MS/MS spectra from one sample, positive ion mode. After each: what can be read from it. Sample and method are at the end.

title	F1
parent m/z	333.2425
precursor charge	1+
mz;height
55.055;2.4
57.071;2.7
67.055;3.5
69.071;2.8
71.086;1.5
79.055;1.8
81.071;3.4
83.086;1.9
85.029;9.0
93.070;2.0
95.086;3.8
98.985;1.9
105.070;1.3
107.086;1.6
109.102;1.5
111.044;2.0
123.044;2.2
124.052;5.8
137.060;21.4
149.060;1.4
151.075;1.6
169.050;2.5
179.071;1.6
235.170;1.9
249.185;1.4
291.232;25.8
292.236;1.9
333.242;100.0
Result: The ion is C21H33O3+. Collision energy 27.5.
Peak assignments: m/z 55.055 C4H7+; m/z 57.071 C4H9+; m/z 67.055 C5H7+; m/z 69.071 C5H9+; m/z 71.086 C5H11+; m/z 79.055 C6H7+; m/z 81.071 C6H9+; m/z 83.086 C6H11+; m/z 85.029 C4H5O2+; m/z 93.070 C7H9+; m/z 95.086 C7H11+; m/z 105.070 C8H9+; m/z 107.086 C8H11+; m/z 109.102 C8H13+; m/z 111.044 C6H7O2+; m/z 123.044 C7H7O2+; m/z 124.052 C7H8O2+•; m/z 137.060 C8H9O2+; m/z 149.060 C9H9O2+; m/z 151.075 C9H11O2+; m/z 179.071 C10H11O3+; m/z 235.170 C15H23O2+ loss of C6H10O; m/z 249.185 C16H25O2+ loss of C5H8O; m/z 291.232 C19H31O2+ loss of C2H2O; m/z 333.242 precursor

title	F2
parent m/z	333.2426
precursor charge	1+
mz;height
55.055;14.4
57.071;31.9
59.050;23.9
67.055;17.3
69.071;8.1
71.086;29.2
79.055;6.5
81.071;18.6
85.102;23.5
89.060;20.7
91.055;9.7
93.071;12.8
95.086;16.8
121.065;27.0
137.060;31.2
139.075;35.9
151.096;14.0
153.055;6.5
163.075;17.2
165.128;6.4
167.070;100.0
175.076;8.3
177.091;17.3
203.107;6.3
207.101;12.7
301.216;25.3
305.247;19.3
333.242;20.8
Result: The ion is C21H33O3+. Collision energy 27.5.
Possible structures (probability): CCCCC=CCCCCCCCC1=C(C)C(=O)C=C(OC)C1=O as [M+H]+ (in silico), p=0.13; CCC1(C2=CC(=O)C=C(OC)C2=O)CCCCCCCCCCC1 as [M+H]+, p=0.06; 2,5-dimethoxy-3-tridecylcyclohexa-2,5-diene-1,4-dione, CCCCCCCCCCCCCC1=C(OC)C(=O)C=C(OC)C1=O as [M+H-H2O]+, p=0.06; CCCCCCCCCCCCCCC1=C(O)C(=O)C=C(OC)C1=O as [M+H-H2O]+, p=0.06; other, p=0.69
Peak assignments: m/z 55.055 C4H7+; m/z 57.071 C4H9+; m/z 59.050 C3H7O+; m/z 67.055 C5H7+; m/z 69.071 C5H9+; m/z 71.086 C5H11+; m/z 79.055 C6H7+; m/z 81.071 C6H9+; m/z 85.102 C6H13+; m/z 91.055 C7H7+; m/z 93.071 C7H9+; m/z 95.086 C7H11+; m/z 121.065 C8H9O+; m/z 137.060 C8H9O2+; m/z 139.075 C8H11O2+; m/z 153.055 C8H9O3+; m/z 163.075 C10H11O2+; m/z 165.128 C11H17O+; m/z 167.070 C9H11O3+; m/z 175.076 C11H11O2+; m/z 177.091 C11H13O2+; m/z 203.107 C13H15O2+; m/z 207.101 C12H15O3+; m/z 301.216 C20H29O2+ loss of CH4O; m/z 305.247 C20H33O2+ loss of CO; m/z 333.242 precursor

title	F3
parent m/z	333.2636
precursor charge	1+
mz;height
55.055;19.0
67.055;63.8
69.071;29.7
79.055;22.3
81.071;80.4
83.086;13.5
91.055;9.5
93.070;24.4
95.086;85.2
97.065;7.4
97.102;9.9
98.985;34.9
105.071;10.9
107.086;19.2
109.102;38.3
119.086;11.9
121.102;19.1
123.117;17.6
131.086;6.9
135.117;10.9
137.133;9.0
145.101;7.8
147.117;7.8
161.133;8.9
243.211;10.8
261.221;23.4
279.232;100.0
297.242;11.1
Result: Likely formula C18H36O5 ([M+H]+, ion C18H37O5+). Class: Fatty Acyls. Collision energy 27.5.
Possible structures for C18H36O5 [M+H]+ (probability): CCCCCC(O)C(O)CC(O)CCCCCCCCC(=O)O (in silico), p=0.05; 9,10,13-trihydroxystearic acid, CCCCCC(O)CCC(O)C(O)CCCCCCCC(=O)O, p=0.04; 9,12,13-trihydroxyoctadecanoic acid, CCCCCC(O)C(O)CCC(O)CCCCCCCC(=O)O (in silico), p=0.03; other, p=0.88
Peak assignments: m/z 55.055 C4H7+; m/z 67.055 C5H7+; m/z 69.071 C5H9+; m/z 79.055 C6H7+; m/z 81.071 C6H9+; m/z 83.086 C6H11+; m/z 91.055 C7H7+; m/z 93.070 C7H9+; m/z 95.086 C7H11+; m/z 97.065 C6H9O+; m/z 97.102 C7H13+; m/z 105.071 C8H9+; m/z 107.086 C8H11+; m/z 109.102 C8H13+; m/z 119.086 C9H11+; m/z 121.102 C9H13+; m/z 123.117 C9H15+; m/z 131.086 C10H11+; m/z 135.117 C10H15+; m/z 137.133 C10H17+; m/z 145.101 C11H13+; m/z 147.117 C11H15+; m/z 161.133 C12H17+; m/z 243.211 C18H27+ loss of H10O5; m/z 261.221 C18H29O+ loss of H8O4; m/z 279.232 C18H31O2+ loss of 3 H2O

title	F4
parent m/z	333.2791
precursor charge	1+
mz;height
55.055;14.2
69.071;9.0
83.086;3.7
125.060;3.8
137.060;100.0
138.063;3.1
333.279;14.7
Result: Likely formula C22H36O2 ([M+H]+, ion C22H37O2+). Class: Phenols. Collision energy 27.5.
Possible structures for C22H36O2 [M+H]+ (probability): 2-Methyl-5-(8-pentadecenyl)-1,3-benzenediol, CCCCCCC=CCCCCCCCc1cc(O)c(C)c(O)c1, p=0.40; 3-methoxy-5-[(Z)-pentadec-10-enyl]phenol, CCCCC=CCCCCCCCCCc1cc(O)cc(OC)c1, p=0.13; Cc1cc(O)cc2c1OC(C)(CCCC(C)CCCC(C)C)CC2, p=0.04; other, p=0.43
Peak assignments: m/z 55.055 C4H7+; m/z 69.071 C5H9+; m/z 137.060 C8H9O2+; m/z 333.279 precursor

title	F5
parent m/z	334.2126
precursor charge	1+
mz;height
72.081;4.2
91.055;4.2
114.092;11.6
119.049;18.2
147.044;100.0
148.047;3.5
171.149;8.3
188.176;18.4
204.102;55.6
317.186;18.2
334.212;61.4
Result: The ion is C18H28N3O3+. Collision energy 27.5.
Peak assignments: m/z 72.081 C4H10N+; m/z 91.055 C7H7+; m/z 114.092 C6H12NO+; m/z 119.049 C8H7O+; m/z 147.044 C9H7O2+; m/z 171.149 C9H19N2O+; m/z 188.176 C9H22N3O+; m/z 204.102 C12H14NO2+; m/z 317.186 C18H25N2O3+ loss of NH3; m/z 334.212 precursor

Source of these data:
Species named by the depositors: Ardisia japonica
MS platform: Q Exactive
Dataset: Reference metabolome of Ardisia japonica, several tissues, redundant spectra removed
